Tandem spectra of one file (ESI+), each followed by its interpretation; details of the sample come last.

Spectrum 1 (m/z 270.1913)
{103.075   999 <C5H11O2+ (*CCOCCOC)> / 89.060   680 <C4H9O2+> / 253.164   632 <C11H25O6+ loss of NH3> / 133.086   476 <C6H13O3+> / 147.102   337 <C7H15O3+ (*CCOCCOCCOC)> / 254.172   88 / 104.079   81 / 177.112   75 <C8H17O4+ loss of C3H11NO2> / 192.914   55 / 248.905   45 / 84.961   43 / 210.925   40}
Assignment: Best structure, with high confidence: 2,5,8,11,14-Pentaoxahexadecan-16-ol, COCCOCCOCCOCCOCCO (C11H24O6, [M+NH4]+). Class: Organooxygen compounds. (p = 0.94). Elutes at 103 s.
Candidates for C11H24O6 [M+NH4]+, with the chance of each: 2,5,8,11,14-Pentaoxahexadecan-16-ol, COCCOCCOCCOCCOCCO, p=0.94; other, p=0.06

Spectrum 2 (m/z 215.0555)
{127.039   999 <C6H7O3+ loss of C3H4O3> / 157.026   970 / 99.044   470 <C5H7O2+> / 215.055   412 <precursor> / 84.960   152 / 155.036   125 / 176.941   106 / 192.951   95 / 155.073   89 / 193.950   46 / 204.935   45 / 158.031   45 / 128.044   42 / 109.066   41 <C7H9O+> / 158.930   40}
Assignment: Likely formula C9H10O6 ([M+H]+, ion C9H11O6+). (p = 0.91). Elutes at 83 s.

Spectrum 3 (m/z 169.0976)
{169.097   999 <precursor> / 98.060   211 <C5H8NO+ loss of C3H5NO> / 141.102   69 <C7H13N2O+ loss of CO> / 155.058   38 / 111.044   33 <C6H7O2+ loss of C2H6N2> / 123.044   33 <C7H7O2+ loss of CH6N2> / 146.982   30 / 89.071   28 <C3H9N2O+ loss of C5H4O> / 140.071   26 <C7H10NO2+ loss of CH3N> / 152.071   25 <C8H10NO2+ loss of NH3> / 81.070   25 <C6H9+ loss of C2H4N2O2> / 96.081   23 <C6H10N+ loss of C2H3NO2> / 128.071   21 <C6H10NO2+ loss of C2H3N> / 95.049   20 <C6H7O+ loss of C2H6N2O> / 124.076   20 <C7H10NO+ loss of CH3NO> / 125.060   20 <C7H9O2+ loss of CH4N2> / 84.961   19 / 95.086   18 <C7H11+ loss of CH2N2O2> / 109.065   18 <C7H9O+ loss of CH4N2O> / 88.953   16 / 128.972   15 / 141.056   14 / 97.066   13 <C6H9O+ loss of C2H4N2O> / 99.064   13 / 110.061   12 / 109.029   12 <C6H5O2+ loss of C2H8N2> / 128.021   11 / 86.957   11 / 123.082   11 / 83.050   10 <C5H7O+ loss of C3H6N2O> / 125.109   10 / 107.961   9 / 81.034   9 <C5H5O+ loss of C3H8N2O> / 151.040   9 / 153.057   9 / 83.086   9 <C6H11+ loss of C2H2N2O2>}
Assignment: Likely formula C8H12N2O2 ([M+H]+, ion C8H13N2O2+). (p = 0.84). Elutes at 31 s.
Candidates for C8H12N2O2 [M+H]+, with the chance of each: Cyclo(-Ala-Pro), CC1N=C(O)C2CCCN2C1=O, p=0.44; 3-methyl-6-propan-2-ylidenepiperazine-2,5-dione, CC(C)=C1NC(=O)C(C)NC1=O, p=0.04; other, p=0.52

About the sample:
Organism: Zea mays with Bacillus subtilis
Mass spectrometer: Q-Exactive
Preparation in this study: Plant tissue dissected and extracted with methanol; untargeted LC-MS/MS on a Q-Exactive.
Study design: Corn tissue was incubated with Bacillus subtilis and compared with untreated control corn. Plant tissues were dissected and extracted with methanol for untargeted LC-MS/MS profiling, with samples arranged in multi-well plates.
Sample: material: corn plant tissue; treatment: Bacillus subtilis inoculation; extract: methanol
Project: Corn-Bacillus Interaction V
